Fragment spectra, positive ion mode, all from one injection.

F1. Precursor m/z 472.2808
70.0651   11 (C4H8N+)
72.0807   64 (C4H10N+)
84.0806   19 (C5H10N+)
107.0491   37 (C7H7O+)
137.0596   43 (C8H9O2+)
205.1334   9 (C12H17N2O+)
206.1174   51 (C12H16NO2+)
235.1438   7 (C13H19N2O2+)
236.1278   30 (C13H18NO3+)
472.2806   100 (C26H38N3O5+ precursor)
Likely formula C26H37N3O5 ([M+H]+, ion C26H38N3O5+). RT 235 s.
Candidates for C26H37N3O5 [M+H]+, with the chance of each: COc1cc(CCC(=O)NCCCN(CCCCN)C(=O)CCc2ccc(O)cc2)ccc1O (in silico) 0.12; COc1cc(CCC(=O)N(CCCCN)CCCNC(=O)CCc2ccc(O)cc2)ccc1O (in silico) 0.05; not listed 0.83

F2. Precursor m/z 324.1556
84.0807   100 (C5H10N+)
124.0756   13 (C7H10NO+)
125.0789   11
153.0657   11 (C7H9N2O2+ loss of C8H13NO3)
177.1018   53 (C10H13N2O+ loss of C5H9NO4)
236.1393   27 (C12H18N3O2+ loss of C3H4O3)
278.1496   20 (C14H20N3O3+ loss of CH2O2)
292.1284   20 (C14H18N3O4+ loss of CH4O)
310.1391   46 (C14H20N3O5+ loss of CH2)
324.1552   40 (C15H22N3O5+ precursor)
The ion is C15H22N3O5+. RT 235 s.

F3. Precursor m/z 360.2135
70.0651   20 (C4H8N+)
72.0807   18 (C4H10N+)
86.0963   73 (C5H12N+)
102.0548   30 (C4H8NO2+)
155.1180   15 (C8H15N2O+)
170.1174   30 (C9H16NO2+ loss of C7H14N2O4)
183.1129   16 (C9H15N2O2+ loss of C7H15NO4)
201.1233   20 (C9H17N2O3+ loss of C7H13NO3)
215.1388   100 (C10H19N2O3+ loss of C6H11NO3)
243.1336   26 (C11H19N2O4+ loss of C5H11NO2)
Likely formula C16H29N3O6 ([M+H]+, ion C16H30N3O6+). RT 235 s.

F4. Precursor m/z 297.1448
84.0807   72 (C5H10N+)
130.0861   16 (C6H12NO2+ loss of C8H9NO3)
134.0963   100 (C9H12N+ loss of C5H9NO5)
150.0912   85 (C9H12NO+ loss of C5H9NO4)
192.1016   64 (C11H14NO2+ loss of C3H7NO3)
209.1281   14 (C11H17N2O2+ loss of C3H4O3)
213.1231   19 (C10H17N2O3+ loss of C4H4O2)
239.1387   27 (C12H19N2O3+ loss of C2H2O2)
255.1334   55 (C12H19N2O4+ loss of C2H2O)
297.1440   60 (C14H21N2O5+ precursor)
The ion is C14H21N2O5+. Class: Carboxylic acids and derivatives. RT 236 s.

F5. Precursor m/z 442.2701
72.0807   67 (C4H10N+)
107.0490   68 (C7H7O+)
149.0597   10 (C9H9O2+)
205.1334   16 (C12H17N2O+)
206.1173   89 (C12H16NO2+)
220.1330   6 (C13H18NO2+)
276.2069   6 (C16H26N3O+ loss of C9H10O3)
277.1906   7 (C16H25N2O2+ loss of C9H11NO2)
425.2425   6 (C25H33N2O4+ loss of NH3)
442.2693   100 (C25H36N3O4+ precursor)
Likely formula C25H35N3O4 ([M+H]+, ion C25H36N3O4+). Class: Phenols. RT 236 s.
Candidates for C25H35N3O4 [M+H]+, with the chance of each: NCCCCN(CCCNC(=O)CCc1ccc(O)cc1)C(=O)CCc1ccc(O)cc1 (in silico) 0.17; O=C(CCc1ccc(O)cc1)NCCCCNCCCNC(=O)CCc1ccc(O)cc1 (in silico) 0.03; not listed 0.80

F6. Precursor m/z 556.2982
70.0651   83 (C4H8N+)
72.0807   31 (C4H10N+)
74.0600   27 (C3H8NO+)
116.0705   17 (C5H10NO2+)
126.0546   5 (C6H8NO2+)
167.0814   8 (C8H11N2O2+)
209.0918   10 (C10H13N2O3+)
213.1232   100 (C10H17N2O3+)
227.1023   9 (C10H15N2O4+)
326.1703   7 (C15H24N3O5+)
Likely formula C25H41N5O9 ([M+H]+, ion C25H42N5O9+). Class: Polypeptides. RT 236 s.
Candidates for C25H41N5O9 [M+H]+, with the chance of each: CC(=O)NC(C(=O)NC(C(=O)NC(C(=O)N1CCCC1C(=O)N1CCCC1C(=O)O)C(C)C)C(C)O)C(C)O (in silico) 0.20; not listed 0.80

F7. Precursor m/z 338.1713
84.0808   18 (C5H10N+)
132.0807   9 (C9H10N+)
134.0964   12 (C9H12N+)
149.1073   26 (C9H13N2+ loss of C7H11NO5)
191.1177   100 (C11H15N2O+ loss of C5H9NO4)
233.1278   10 (C13H17N2O2+ loss of C3H7NO3)
254.1496   9 (C12H20N3O3+ loss of C4H4O2)
256.0836   18 (C14H12N2O3+•)
278.1497   13 (C14H20N3O3+ loss of C2H4O2)
296.1603   26 (C14H22N3O4+ loss of C2H2O)
The ion is C16H24N3O5+. Class: Carboxylic acids and derivatives. RT 236 s.

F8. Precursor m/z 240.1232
69.0698   8 (C5H9+ loss of C7H9NO4)
73.0282   6 (C3H5O2+ loss of C9H13NO2)
126.0550   68 (C6H8NO2+ loss of C6H10O2)
134.0963   22 (C9H12N+ loss of C3H6O4)
135.1002   16
152.1066   7 (C9H14NO+ loss of C3H4O3)
194.1171   7 (C11H16NO2+ loss of CH2O2)
198.1120   8 (C10H16NO3+ loss of C2H2O)
198.1313   6
240.1221   100 (C12H18NO4+ precursor)
Likely formula C12H17NO4 ([M+H]+, ion C12H18NO4+). RT 237 s.
Candidates for C12H17NO4 [M+H]+, with the chance of each: Cc1cc(O)cc(=O)n1C(CC(C)C)C(=O)O 0.07; 6-(4-hydroxy-2-methyl-6-oxo-1-pyridinyl)hexanoic acid, Cc1cc(O)cc(=O)n1CCCCCC(=O)O 0.04; not listed 0.89

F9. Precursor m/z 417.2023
70.0650   7 (C4H8N+)
72.0807   88 (C4H10N+)
84.0807   6 (C5H10N+)
86.0963   18 (C5H12N+)
116.0705   5 (C5H10NO2+)
123.0439   100 (C7H7O2+)
165.0544   36 (C9H9O3+)
236.1277   87 (C13H18NO3+ loss of C9H11NO3)
253.1542   65 (C13H21N2O3+ loss of C9H8O3)
417.2015   60 (C22H29N2O6+ precursor)
Likely formula C22H28N2O6 ([M+H]+, ion C22H29N2O6+). Class: Phenols. RT 238 s.
Candidates for C22H28N2O6 [M+H]+, with the chance of each: O=C(CCc1ccc(O)c(O)c1)NCCCCNC(=O)CCc1ccc(O)c(O)c1 (in silico) 0.20; O=C(CCc1ccc(O)cc1O)NCCCCNC(=O)CCc1ccc(O)cc1O 0.04; not listed 0.76

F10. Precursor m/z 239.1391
67.0544   2
80.0492   3
84.0808   13 (C5H10N+ loss of C7H9NO3)
130.0862   3
134.0964   100 (C9H12N+ loss of C3H7NO3)
193.0860   3
193.1339   5 (C11H17N2O+ loss of CH2O2)
197.1284   21 (C10H17N2O2+ loss of C2H2O)
221.1303   4
239.1389   20 (C12H19N2O3+ precursor)
The ion is C12H19N2O3+. Class: Carboxylic acids and derivatives. RT 238 s.

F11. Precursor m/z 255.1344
84.0808   84 (C5H10N+ loss of C7H9NO4)
105.0335   96 (C7H5O+ loss of C5H14N2O3)
130.0863   16 (C6H12NO2+ loss of C6H7NO2)
134.0964   100 (C9H12N+ loss of C3H7NO4)
150.0914   14 (C9H12NO+ loss of C3H7NO3)
192.1016   34 (C11H14NO2+ loss of CH5NO2)
197.1284   19 (C10H17N2O2+ loss of C2H2O2)
209.0964   73
209.1274   26 (C11H17N2O2+ loss of CH2O2)
255.1338   56 (C12H19N2O4+ precursor)
The ion is C12H19N2O4+. Class: Carboxylic acids and derivatives. RT 238 s.

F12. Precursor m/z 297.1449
84.0807   23 (C5H10N+)
134.0963   100 (C9H12N+ loss of C5H9NO5)
146.0963   11 (C10H12N+ loss of C4H9NO5)
192.1017   51 (C11H14NO2+ loss of C3H7NO3)
197.1284   15 (C10H17N2O2+ loss of C4H4O3)
239.1386   33 (C12H19N2O3+ loss of C2H2O2)
251.1388   9 (C13H19N2O3+ loss of CH2O2)
255.1337   12 (C12H19N2O4+ loss of C2H2O)
279.1337   9 (C14H19N2O4+ loss of H2O)
297.1442   18 (C14H21N2O5+ precursor)
The ion is C14H21N2O5+. Class: Carboxylic acids and derivatives. RT 239 s.

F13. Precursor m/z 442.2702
72.0807   68 (C4H10N+)
84.0808   8 (C5H10N+)
107.0491   64 (C7H7O+)
149.0599   10 (C9H9O2+)
205.1334   20 (C12H17N2O+)
206.1173   91 (C12H16NO2+)
220.1336   6 (C13H18NO2+)
276.2072   6 (C16H26N3O+ loss of C9H10O3)
277.1911   7 (C16H25N2O2+ loss of C9H11NO2)
442.2696   100 (C25H36N3O4+ precursor)
Likely formula C25H35N3O4 ([M+H]+, ion C25H36N3O4+). Class: Phenols. RT 239 s.
Candidates for C25H35N3O4 [M+H]+, with the chance of each: NCCCCN(CCCNC(=O)CCc1ccc(O)cc1)C(=O)CCc1ccc(O)cc1 (in silico) 0.17; O=C(CCc1ccc(O)cc1)NCCCCNCCCNC(=O)CCc1ccc(O)cc1 (in silico) 0.03; not listed 0.80

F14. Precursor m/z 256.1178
67.0543   20 (C5H7+ loss of C7H11NO5)
80.0494   29 (C5H6N+ loss of C7H12O5)
85.0648   42 (C5H9O+ loss of C7H9NO4)
134.0964   99 (C9H12N+ loss of C3H6O5)
152.1070   43 (C9H14NO+ loss of C3H4O4)
164.1068   23 (C10H14NO+ loss of C2H4O4)
198.1124   100 (C10H16NO3+ loss of C2H2O2)
210.1136   82
238.1071   29 (C12H16NO4+ loss of H2O)
256.1175   83 (C12H18NO5+ precursor)
Likely formula C12H17NO5 ([M+H]+, ion C12H18NO5+). RT 240 s.

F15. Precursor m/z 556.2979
70.0651   86 (C4H8N+)
72.0807   33 (C4H10N+)
74.0599   23 (C3H8NO+)
116.0705   24 (C5H10NO2+)
126.0548   5 (C6H8NO2+)
167.0815   8 (C8H11N2O2+)
209.0919   11 (C10H13N2O3+)
213.1231   100 (C10H17N2O3+)
227.1019   8 (C10H15N2O4+)
326.1704   6 (C15H24N3O5+)
Likely formula C25H41N5O9 ([M+H]+, ion C25H42N5O9+). Class: Polypeptides. RT 240 s.
Candidates for C25H41N5O9 [M+H]+, with the chance of each: CC(=O)NC(C(=O)NC(C(=O)NC(C(=O)N1CCCC1C(=O)N1CCCC1C(=O)O)C(C)C)C(C)O)C(C)O (in silico) 0.20; not listed 0.80

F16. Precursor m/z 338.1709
84.0807   22 (C5H10N+)
132.0806   8 (C9H10N+)
134.0964   8 (C9H12N+)
149.1072   22 (C9H13N2+ loss of C7H11NO5)
191.1177   100 (C11H15N2O+ loss of C5H9NO4)
254.1491   10 (C12H20N3O3+ loss of C4H4O2)
256.0836   23 (C14H12N2O3+•)
278.1509   11
296.1599   28 (C14H22N3O4+ loss of C2H2O)
338.1704   11 (C16H24N3O5+ precursor)
The ion is C16H24N3O5+. RT 240 s.

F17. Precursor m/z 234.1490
59.0493   12 (C3H7O+ loss of C11H13NO)
86.0964   10 (C5H12N+ loss of C9H8O2)
89.0418   9
148.0756   25 (C9H10NO+ loss of C5H10O)
168.1015   6 (C9H14NO2+ loss of C5H6)
176.1068   14 (C11H14NO+ loss of C3H6O)
188.1067   11 (C12H14NO+ loss of C2H6O)
192.1381   20 (C12H18NO+ loss of C2H2O)
216.1382   21 (C14H18NO+ loss of H2O)
234.1485   100 (C14H20NO2+ precursor)
The ion is C14H20NO2+. RT 241 s.

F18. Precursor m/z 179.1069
60.0445   7
91.0542   54 (C7H7+ loss of C4H8O2)
92.0575   20
105.0698   15 (C8H9+ loss of C3H6O2)
117.0698   8 (C9H9+ loss of C2H6O2)
119.0855   100 (C9H11+ loss of C2H4O2)
133.1010   32 (C10H13+ loss of CH2O2)
137.0964   15 (C9H13O+ loss of C2H2O)
161.0961   14 (C11H13O+ loss of H2O)
179.1061   27 (C11H15O2+ precursor)
The ion is C11H15O2+. RT 241 s.

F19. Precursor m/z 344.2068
60.0809   13 (C3H10N+)
85.0283   100 (C4H5O2+)
95.0855   48 (C7H11+)
109.1012   8 (C8H13+)
119.0856   9 (C9H11+)
137.0961   15 (C9H13O+)
165.0910   13 (C10H13O2+ loss of C7H17NO4)
239.1273   13 (C13H19O4+ loss of C4H11NO2)
285.1329   10 (C14H21O6+ loss of C3H9N)
344.2061   90 (C17H30NO6+ precursor)
[M+H]+ of CAR 10:2;O2, C17H29NO6 (rule-based lipid annotation). RT 241 s.

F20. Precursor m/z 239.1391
84.0807   16 (C5H10N+ loss of C7H9NO3)
89.0595   7
105.0699   4 (C8H9+ loss of C4H10N2O3)
130.0863   3
134.0963   100 (C9H12N+ loss of C3H7NO3)
193.0861   6 (C11H13O3+ loss of CH6N2)
193.1334   4 (C11H17N2O+ loss of CH2O2)
197.1285   20 (C10H17N2O2+ loss of C2H2O)
221.1296   3
239.1388   23 (C12H19N2O3+ precursor)
The ion is C12H19N2O3+. Class: Carboxylic acids and derivatives. RT 242 s.

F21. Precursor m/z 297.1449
84.0807   27 (C5H10N+)
134.0963   100 (C9H12N+ loss of C5H9NO5)
146.0963   12 (C10H12N+ loss of C4H9NO5)
192.1017   50 (C11H14NO2+ loss of C3H7NO3)
197.1283   16 (C10H17N2O2+ loss of C4H4O3)
239.1386   30 (C12H19N2O3+ loss of C2H2O2)
251.1383   9 (C13H19N2O3+ loss of CH2O2)
255.1337   12 (C12H19N2O4+ loss of C2H2O)
279.1333   9 (C14H19N2O4+ loss of H2O)
297.1441   20 (C14H21N2O5+ precursor)
The ion is C14H21N2O5+. Class: Carboxylic acids and derivatives. RT 243 s.

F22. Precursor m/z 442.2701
70.0650   10 (C4H8N+)
72.0807   66 (C4H10N+)
84.0808   11 (C5H10N+)
107.0490   69 (C7H7O+)
149.0600   13 (C9H9O2+)
205.1336   19 (C12H17N2O+)
206.1173   91 (C12H16NO2+)
276.2068   8 (C16H26N3O+ loss of C9H10O3)
425.2426   8 (C25H33N2O4+ loss of NH3)
442.2700   100 (C25H36N3O4+ precursor)
Likely formula C25H35N3O4 ([M+H]+, ion C25H36N3O4+). Class: Phenols. RT 243 s.
Candidates for C25H35N3O4 [M+H]+, with the chance of each: NCCCCN(CCCNC(=O)CCc1ccc(O)cc1)C(=O)CCc1ccc(O)cc1 (in silico) 0.17; O=C(CCc1ccc(O)cc1)NCCCCNCCCNC(=O)CCc1ccc(O)cc1 (in silico) 0.03; not listed 0.80

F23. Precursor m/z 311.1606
84.0807   81 (C5H10N+)
134.0963   100 (C9H12N+ loss of C6H11NO5)
148.1117   26 (C10H14N+ loss of C5H9NO5)
164.1067   17 (C10H14NO+ loss of C5H9NO4)
178.1225   26 (C11H16NO+ loss of C4H7NO4)
206.1173   29 (C12H16NO2+ loss of C3H7NO3)
239.1389   17 (C12H19N2O3+ loss of C3H4O2)
283.1647   39 (C14H23N2O4+ loss of CO)
293.1486   32 (C15H21N2O4+ loss of H2O)
311.1595   38 (C15H23N2O5+ precursor)
Ion formula probably C15H23N2O5+. Another ion of the same compound would help confirm this. RT 243 s.

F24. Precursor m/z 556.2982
70.0651   88 (C4H8N+)
72.0807   35 (C4H10N+)
74.0599   25 (C3H8NO+)
84.0807   6 (C5H10N+)
116.0706   21 (C5H10NO2+)
167.0813   7 (C8H11N2O2+)
209.0921   10 (C10H13N2O3+)
213.1232   100 (C10H17N2O3+)
227.1019   9 (C10H15N2O4+)
326.1707   8 (C15H24N3O5+)
Likely formula C25H41N5O9 ([M+H]+, ion C25H42N5O9+). RT 243 s.
Candidates for C25H41N5O9 [M+H]+, with the chance of each: CC(=O)NC(C(=O)NC(C(=O)NC(C(=O)N1CCCC1C(=O)N1CCCC1C(=O)O)C(C)C)C(C)O)C(C)O (in silico) 0.20; not listed 0.80

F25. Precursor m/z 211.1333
69.0698   24 (C5H9+ (*CC=CCC))
81.0698   33 (C6H9+ loss of C6H10O3)
91.0542   27 (C7H7+ loss of C5H12O3)
105.0700   32 (C8H9+ loss of C4H10O3)
109.0647   33 (C7H9O+ loss of C5H10O2)
133.1011   100 (C10H13+ loss of C2H6O3)
147.1168   27 (C11H15+ loss of CH2O2 + H2O)
151.1117   71 (C10H15O+ (*C1CCC(=O)C1CC=CCC))
193.1223   40 (C12H17O2+ loss of H2O)
211.1298   30
[M+H]+, C12H18O3, CCC=CCC1C(=O)CCC1CC(=O)O, Jasmonic acid [level 2]. RT 244 s.

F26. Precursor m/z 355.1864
84.0807   100 (C5H10N+)
114.1276   19 (C7H16N+)
150.0911   19 (C9H12NO+)
164.1069   37 (C10H14NO+ loss of C7H13NO5)
178.0861   65 (C10H12NO2+ loss of C7H15NO4)
206.0808   55 (C11H12NO3+ loss of C6H15NO3)
224.0912   44 (C11H14NO4+ loss of C6H13NO2)
269.1491   58 (C13H21N2O4+ loss of C4H6O2)
337.1752   96 (C17H25N2O5+ loss of H2O)
355.1859   57 (C17H27N2O6+ precursor)
Likely formula C17H26N2O6 ([M+H]+, ion C17H27N2O6+). RT 244 s.

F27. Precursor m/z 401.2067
72.0807   100 (C4H10N+)
107.0490   68 (C7H7O+)
123.0439   63 (C7H7O2+)
149.0596   11 (C9H9O2+)
165.0545   20 (C9H9O3+)
220.1329   57 (C13H18NO2+ loss of C9H11NO3)
236.1276   51 (C13H18NO3+ loss of C9H11NO2)
237.1593   38 (C13H21N2O2+ loss of C9H8O3)
253.1542   36 (C13H21N2O3+ loss of C9H8O2)
401.2061   65 (C22H29N2O5+ precursor)
Likely formula C22H28N2O5 ([M+H]+, ion C22H29N2O5+). Class: Phenols. RT 245 s.
Candidates for C22H28N2O5 [M+H]+, with the chance of each: O=C(CCc1ccc(O)cc1)NCCCCNC(=O)CCc1ccc(O)c(O)c1 (in silico) 0.21; not listed 0.79

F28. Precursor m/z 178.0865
60.0445   41 (C2H6NO+ loss of C8H6O)
88.0213   3
91.0541   100 (C7H7+ loss of C3H5NO2)
132.0804   8 (C9H10N+ loss of CH2O2)
150.0906   2
178.0859   13 (C10H12NO2+ precursor)
The ion is C10H12NO2+. Class: Benzene and substituted derivatives. RT 245 s.

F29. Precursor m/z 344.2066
60.0809   14 (C3H10N+)
84.0806   7 (C5H10N+)
85.0283   100 (C4H5O2+)
95.0854   51 (C7H11+)
109.1010   8 (C8H13+)
119.0854   11 (C9H11+)
137.0959   19 (C9H13O+)
165.0908   16 (C10H13O2+ loss of C7H17NO4)
239.1270   17 (C13H19O4+ loss of C4H11NO2)
344.2059   95 (C17H30NO6+ precursor)
acylcarnitine; CAR 10:2;O2; C17H29NO6; [M+H]+. RT 245 s.

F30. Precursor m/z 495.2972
70.0652   13 (C4H8N+)
72.0807   13 (C4H10N+)
84.0806   39 (C5H10N+)
100.0757   21 (C5H10NO+)
112.1119   30 (C7H14N+)
155.1178   22 (C8H15N2O+)
225.0906   25 (C15H13O2+)
253.0866   9 (C16H13O3+)
466.2727   10
495.2976   100 (C28H39N4O4+ precursor)
Likely formula C28H38N4O4 ([M+H]+, ion C28H39N4O4+). Class: Macrolactams. RT 245 s.
Candidates for C28H38N4O4 [M+H]+, with the chance of each: O=C1CC2NCCCNCCCCN(CCCN1)C(=O)CCc1ccc(O)c(c1)Oc1ccc2cc1 (in silico) 0.17; O=C1CC2NCCCNCCCCN(CCCN1)C(=O)C(Cc1ccc(O)cc1)c1cc2ccc1O (in silico) 0.03; not listed 0.80

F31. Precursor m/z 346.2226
55.0545   4
60.0810   11 (C3H10N+)
69.0699   8 (C5H9+)
85.0284   100 (C4H5O2+)
97.1012   8 (C7H13+)
111.1169   3
139.1117   12 (C9H15O+)
241.1434   20 (C13H21O4+ loss of C4H11NO2)
287.1488   4
346.2218   68 (C17H32NO6+ precursor)
Level 3: CAR 10:1;O2 | C17H31NO6 | [M+H]+. RT 246 s.

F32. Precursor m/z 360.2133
69.0700   7 (C5H9+)
70.0651   10 (C4H8N+)
72.0807   6 (C4H10N+)
74.0236   7 (C2H4NO2+)
86.0963   100 (C5H12N+)
130.0497   7 (C5H8NO3+)
155.1176   9 (C8H15N2O+)
201.1233   61 (C9H17N2O3+ loss of C7H13NO3)
215.1391   15 (C10H19N2O3+ loss of C6H11NO3)
229.1180   19 (C10H17N2O4+ loss of C6H13NO2)
Likely formula C16H29N3O6 ([M+H]+, ion C16H30N3O6+). RT 246 s.

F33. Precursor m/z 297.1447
84.0807   28 (C5H10N+)
134.0963   100 (C9H12N+ loss of C5H9NO5)
146.0962   13 (C10H12N+ loss of C4H9NO5)
192.1017   55 (C11H14NO2+ loss of C3H7NO3)
197.1283   15 (C10H17N2O2+ loss of C4H4O3)
239.1386   27 (C12H19N2O3+ loss of C2H2O2)
251.1384   7 (C13H19N2O3+ loss of CH2O2)
255.1334   12 (C12H19N2O4+ loss of C2H2O)
279.1335   8 (C14H19N2O4+ loss of H2O)
297.1442   22 (C14H21N2O5+ precursor)
The ion is C14H21N2O5+. RT 247 s.

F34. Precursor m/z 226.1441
67.0543   28 (C5H7+ loss of C7H13NO3)
69.0699   13 (C5H9+ loss of C7H11NO3)
76.0392   34
81.0698   25 (C6H9+ loss of C6H11NO3)
109.1011   100 (C8H13+ loss of C4H7NO3)
123.1168   28 (C9H15+ loss of C3H5NO3)
151.1117   10 (C10H15O+ loss of C2H5NO2)
158.0810   8 (C7H12NO3+ loss of C5H8)
180.1381   12 (C11H18NO+ loss of CH2O2)
226.1428   20 (C12H20NO3+ precursor)
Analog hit: 3-hydroxy-4-decenoic acid | CCCCCC=CC(O)CC(=O)O | [M+H-H2O]+ | delta +57.0215 | +C2H3NO. Ion formula C12H20NO3+. Treat the relationship as a lead only. RT 247 s.

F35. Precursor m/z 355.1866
84.0807   100 (C5H10N+)
148.1118   63 (C10H14N+)
150.0913   23 (C9H12NO+)
178.0860   87 (C10H12NO2+ loss of C7H15NO4)
206.0811   56 (C11H12NO3+ loss of C6H15NO3)
224.0915   44 (C11H14NO4+ loss of C6H13NO2)
269.1499   25 (C13H21N2O4+ loss of C4H6O2)
311.1594   28 (C15H23N2O5+ loss of C2H4O)
337.1753   71 (C17H25N2O5+ loss of H2O)
355.1870   42 (C17H27N2O6+ precursor)
Likely formula C17H26N2O6 ([M+H]+, ion C17H27N2O6+). RT 247 s.

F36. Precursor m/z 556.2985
70.0651   94 (C4H8N+)
72.0807   40 (C4H10N+)
74.0599   24 (C3H8NO+)
116.0706   25 (C5H10NO2+)
126.0546   8 (C6H8NO2+)
167.0812   8 (C8H11N2O2+)
209.0920   11 (C10H13N2O3+)
213.1231   100 (C10H17N2O3+)
227.1020   8 (C10H15N2O4+)
326.1703   9 (C15H24N3O5+)
Likely formula C25H41N5O9 ([M+H]+, ion C25H42N5O9+). Class: Polypeptides. RT 247 s.
Candidates for C25H41N5O9 [M+H]+, with the chance of each: CC(=O)NC(C(=O)NC(C(=O)NC(C(=O)N1CCCC1C(=O)N1CCCC1C(=O)O)C(C)C)C(C)O)C(C)O (in silico) 0.20; not listed 0.80

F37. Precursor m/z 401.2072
72.0807   100 (C4H10N+)
107.0490   63 (C7H7O+)
123.0439   61 (C7H7O2+)
149.0598   9 (C9H9O2+)
165.0543   18 (C9H9O3+)
220.1329   53 (C13H18NO2+ loss of C9H11NO3)
236.1276   53 (C13H18NO3+ loss of C9H11NO2)
237.1594   37 (C13H21N2O2+ loss of C9H8O3)
253.1541   37 (C13H21N2O3+ loss of C9H8O2)
401.2063   67 (C22H29N2O5+ precursor)
Likely formula C22H28N2O5 ([M+H]+, ion C22H29N2O5+). RT 248 s.
Candidates for C22H28N2O5 [M+H]+, with the chance of each: O=C(CCc1ccc(O)cc1)NCCCCNC(=O)CCc1ccc(O)c(O)c1 (in silico) 0.21; not listed 0.79

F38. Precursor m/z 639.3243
70.0652   70 (C4H8N+)
86.0963   92 (C5H12N+)
116.0705   100 (C5H10NO2+)
120.0807   94 (C8H10N+)
200.0918   33 (C9H14NO4+)
263.1383   72 (C14H19N2O3+)
265.1543   36 (C14H21N2O3+)
295.1650   49 (C15H23N2O4+)
323.1598   43 (C16H23N2O5+)
470.2271   33 (C22H34N2O9+•)
Likely formula C30H46N4O11 ([M+H]+, ion C30H47N4O11+). Class: Carboxylic acids and derivatives. RT 248 s.
Candidates for C30H46N4O11 [M+H]+, with the chance of each: CCC(C)C(NC(=O)C(NCC(=O)C(O)C(O)C(O)CO)C(C)O)C(=O)NC(Cc1ccccc1)C(=O)N1CCCC1C(=O)O (in silico) 0.22; not listed 0.78

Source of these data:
Sample origin: Mus musculus
Acquired on: Q Exactive
This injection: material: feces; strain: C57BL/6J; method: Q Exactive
Dataset: Hyperglycemic Gut Antibiotic Resilience
Keywords: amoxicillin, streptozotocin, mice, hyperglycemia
